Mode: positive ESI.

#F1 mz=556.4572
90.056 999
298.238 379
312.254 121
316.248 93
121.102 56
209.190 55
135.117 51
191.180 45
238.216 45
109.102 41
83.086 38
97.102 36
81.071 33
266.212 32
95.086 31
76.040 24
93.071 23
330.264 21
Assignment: Ion formula C32H62NO6+; adduct and structure open. Likely class: Carboxylic acids and derivatives. Estimated probability 0.97. tR 12.7 min.
Assigned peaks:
- m/z 316.248 C17H34NO4+
- m/z 312.254 C18H34NO3+
- m/z 298.238 C17H32NO3+
- m/z 238.216 C15H28NO+
- m/z 209.190 C14H25O+
- m/z 191.180 C14H23+
- m/z 135.117 C10H15+
- m/z 121.102 C9H13+
- m/z 109.102 C8H13+
- m/z 90.056 C3H8NO2+

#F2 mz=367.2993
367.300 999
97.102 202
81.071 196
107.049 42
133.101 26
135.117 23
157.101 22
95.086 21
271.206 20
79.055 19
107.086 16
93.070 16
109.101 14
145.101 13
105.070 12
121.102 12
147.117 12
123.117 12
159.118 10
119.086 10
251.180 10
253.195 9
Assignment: Ion formula C26H39O+; adduct and structure open. Likely class: Steroids and steroid derivatives. Estimated probability 1.00. tR 12.7 min.
Assigned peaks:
- m/z 367.300 precursor
- m/z 271.206 C19H27O+
- m/z 253.195 C19H25+
- m/z 251.180 C19H23+
- m/z 159.118 C12H15+
- m/z 157.101 C12H13+
- m/z 147.117 C11H15+
- m/z 135.117 C10H15+
- m/z 133.101 C10H13+
- m/z 123.117 C9H15+
- m/z 121.102 C9H13+
- m/z 119.086 C9H11+
- m/z 109.101 C8H13+
- m/z 107.086 C8H11+
- m/z 107.049 C7H7O+
- m/z 105.070 C8H9+
- m/z 97.102 C7H13+
- m/z 95.086 C7H11+
- m/z 93.070 C7H9+
- m/z 81.071 C6H9+
- m/z 79.055 C6H7+
Possible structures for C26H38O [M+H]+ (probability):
- CC(C)C=CC(C)C1CCC2C3C=CC4=CC(=O)CCC4(C)C3CCC12C 0.22
- CC(C)C=CC(C)C1CCC2C3C(=O)C=C4C=CCCC4(C)C3CCC12C (in silico) 0.07
- none of these 0.71

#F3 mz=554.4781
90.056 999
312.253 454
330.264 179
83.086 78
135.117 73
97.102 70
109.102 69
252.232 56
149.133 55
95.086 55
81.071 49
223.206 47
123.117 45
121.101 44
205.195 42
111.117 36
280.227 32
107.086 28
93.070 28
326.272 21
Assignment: Ion formula C33H64NO5+; adduct and structure open. Likely class: Carboxylic acids and derivatives. Estimated probability 1.00. tR 12.6 min.
Assigned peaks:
- m/z 330.264 C18H36NO4+
- m/z 312.253 C18H34NO3+
- m/z 252.232 C16H30NO+
- m/z 223.206 C15H27O+
- m/z 205.195 C15H25+
- m/z 149.133 C11H17+
- m/z 135.117 C10H15+
- m/z 123.117 C9H15+
- m/z 121.101 C9H13+
- m/z 109.102 C8H13+
- m/z 97.102 C7H13+
- m/z 95.086 C7H11+
- m/z 90.056 C3H8NO2+
- m/z 83.086 C6H11+
- m/z 81.071 C6H9+

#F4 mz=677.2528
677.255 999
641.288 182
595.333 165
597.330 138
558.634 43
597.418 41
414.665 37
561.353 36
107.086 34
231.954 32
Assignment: Unassigned. tR 12.6 min.

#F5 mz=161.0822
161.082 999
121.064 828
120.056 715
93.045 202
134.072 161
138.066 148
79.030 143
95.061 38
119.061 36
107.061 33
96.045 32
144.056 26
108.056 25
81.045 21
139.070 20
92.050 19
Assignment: Ion formula C8H9N4+; adduct and structure open. Estimated probability 1.00. tR 12.7 min.
Assigned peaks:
- m/z 161.082 precursor
- m/z 134.072 C7H8N3+
- m/z 121.064 C6H7N3+•
- m/z 120.056 C6H6N3+
- m/z 119.061 C7H7N2+
- m/z 95.061 C5H7N2+
- m/z 93.045 C5H5N2+
- m/z 79.030 C4H3N2+

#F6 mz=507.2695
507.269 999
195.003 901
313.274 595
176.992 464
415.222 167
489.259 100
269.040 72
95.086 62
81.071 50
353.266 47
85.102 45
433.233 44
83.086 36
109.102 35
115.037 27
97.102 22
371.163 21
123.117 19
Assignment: Lipid LPG 16:0 (C22H45O9P, [M+Na]+); chains and positions are not fixed. Estimated probability 0.93. tR 13.0 min.
Assigned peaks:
- m/z 507.269 precursor
- m/z 489.259 C22H43NaO8P+
- m/z 433.233 C19H39NaO7P+
- m/z 415.222 C19H37NaO6P+
- m/z 353.266 C19H38NaO4+
- m/z 313.274 C19H37O3+
- m/z 195.003 C3H9NaO6P+
- m/z 176.992 C3H7NaO5P+
- m/z 95.086 C7H11+
- m/z 85.102 C6H13+
- m/z 83.086 C6H11+
- m/z 81.071 C6H9+

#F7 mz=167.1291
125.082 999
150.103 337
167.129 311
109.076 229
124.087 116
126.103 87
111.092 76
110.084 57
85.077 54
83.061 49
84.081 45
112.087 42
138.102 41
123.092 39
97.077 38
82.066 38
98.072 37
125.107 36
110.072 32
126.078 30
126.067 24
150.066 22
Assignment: Likely formula C8H14N4 ([M+H]+, ion C8H15N4+). Estimated probability 0.89. tR 12.7 min.
Assigned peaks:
- m/z 167.129 precursor
- m/z 150.103 C8H12N3+
- m/z 138.102 C7H12N3+
- m/z 126.103 C6H12N3+
- m/z 125.082 C5H9N4+
- m/z 124.087 C6H10N3+
- m/z 112.087 C5H10N3+
- m/z 111.092 C6H11N2+
- m/z 109.076 C6H9N2+
- m/z 85.077 C4H9N2+
- m/z 84.081 C5H10N+
- m/z 83.061 C4H7N2+

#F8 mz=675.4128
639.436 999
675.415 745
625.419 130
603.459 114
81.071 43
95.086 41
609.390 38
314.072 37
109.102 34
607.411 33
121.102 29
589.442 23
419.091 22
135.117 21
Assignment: No confident match or formula. tR 12.9 min.

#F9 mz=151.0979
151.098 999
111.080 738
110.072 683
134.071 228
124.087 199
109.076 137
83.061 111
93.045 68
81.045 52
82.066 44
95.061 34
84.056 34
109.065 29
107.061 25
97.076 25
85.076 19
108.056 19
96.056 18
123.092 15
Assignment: Ion formula C7H11N4+; adduct and structure open. Estimated probability 0.99. tR 12.7 min.
Assigned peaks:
- m/z 151.098 precursor
- m/z 134.071 C7H8N3+
- m/z 124.087 C6H10N3+
- m/z 110.072 C5H8N3+
- m/z 109.076 C6H9N2+
- m/z 95.061 C5H7N2+
- m/z 93.045 C5H5N2+
- m/z 84.056 C3H6N3+
- m/z 83.061 C4H7N2+
- m/z 82.066 C5H8N+
- m/z 81.045 C4H5N2+

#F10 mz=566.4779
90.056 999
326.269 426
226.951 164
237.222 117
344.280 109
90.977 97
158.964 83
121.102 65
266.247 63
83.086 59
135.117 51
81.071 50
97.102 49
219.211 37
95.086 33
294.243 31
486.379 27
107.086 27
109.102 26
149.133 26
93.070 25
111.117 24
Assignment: Likely formula C34H63NO5 ([M+H]+, ion C34H64NO5+). Likely class: Carboxylic acids and derivatives. Estimated probability 0.98. tR 12.5 min.
Assigned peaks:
- m/z 344.280 C19H38NO4+
- m/z 326.269 C19H36NO3+
- m/z 237.222 C16H29O+
- m/z 135.117 C10H15+
- m/z 121.102 C9H13+
- m/z 97.102 C7H13+
- m/z 90.056 C3H8NO2+
- m/z 83.086 C6H11+
- m/z 81.071 C6H9+
Possible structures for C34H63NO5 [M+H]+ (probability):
- COC(=O)CNC(=O)CC(CCCCCCCCCCC(C)C)OC(=O)CCC=CCCCCCCCC(C)C (in silico) 0.14
- none of these 0.86

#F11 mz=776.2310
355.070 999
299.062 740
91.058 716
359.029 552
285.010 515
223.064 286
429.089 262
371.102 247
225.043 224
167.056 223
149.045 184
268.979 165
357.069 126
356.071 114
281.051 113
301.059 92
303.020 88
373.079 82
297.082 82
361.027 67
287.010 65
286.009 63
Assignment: Unassigned. tR 12.5 min.

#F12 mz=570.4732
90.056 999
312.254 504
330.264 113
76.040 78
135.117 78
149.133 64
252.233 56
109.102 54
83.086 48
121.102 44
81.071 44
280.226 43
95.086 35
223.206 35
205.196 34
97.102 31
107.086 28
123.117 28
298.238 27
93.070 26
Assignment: Ion formula C33H64NO6+; adduct and structure open. Likely class: Carboxylic acids and derivatives. Estimated probability 0.96. tR 13.0 min.
Assigned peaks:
- m/z 330.264 C18H36NO4+
- m/z 312.254 C18H34NO3+
- m/z 252.233 C16H30NO+
- m/z 149.133 C11H17+
- m/z 135.117 C10H15+
- m/z 121.102 C9H13+
- m/z 109.102 C8H13+
- m/z 90.056 C3H8NO2+
- m/z 83.086 C6H11+
- m/z 81.071 C6H9+
- m/z 76.040 C2H6NO2+

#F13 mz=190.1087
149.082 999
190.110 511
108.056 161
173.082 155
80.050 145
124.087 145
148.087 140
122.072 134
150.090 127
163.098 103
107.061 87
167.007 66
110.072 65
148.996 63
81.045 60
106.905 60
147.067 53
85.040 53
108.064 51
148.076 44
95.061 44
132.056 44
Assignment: Ion formula C9H12N5+; adduct and structure open. Estimated probability 0.99. tR 12.7 min.
Assigned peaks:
- m/z 190.110 precursor
- m/z 173.082 C9H9N4+
- m/z 163.098 C8H11N4+
- m/z 150.090 C7H10N4+•
- m/z 149.082 C7H9N4+
- m/z 148.087 C8H10N3+
- m/z 147.067 C7H7N4+
- m/z 132.056 C7H6N3+
- m/z 124.087 C6H10N3+
- m/z 122.072 C6H8N3+
- m/z 110.072 C5H8N3+
- m/z 108.056 C5H6N3+
- m/z 107.061 C6H7N2+
- m/z 95.061 C5H7N2+
- m/z 81.045 C4H5N2+
- m/z 80.050 C5H6N+

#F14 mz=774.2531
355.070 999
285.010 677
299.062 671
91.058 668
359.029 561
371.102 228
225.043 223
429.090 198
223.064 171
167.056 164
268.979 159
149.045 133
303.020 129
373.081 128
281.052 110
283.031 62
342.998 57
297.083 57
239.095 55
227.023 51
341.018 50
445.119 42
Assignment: Not annotated. tR 12.6 min.

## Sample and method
Source given for the study: environmental samples
Instrument: Q Exactive
Preparation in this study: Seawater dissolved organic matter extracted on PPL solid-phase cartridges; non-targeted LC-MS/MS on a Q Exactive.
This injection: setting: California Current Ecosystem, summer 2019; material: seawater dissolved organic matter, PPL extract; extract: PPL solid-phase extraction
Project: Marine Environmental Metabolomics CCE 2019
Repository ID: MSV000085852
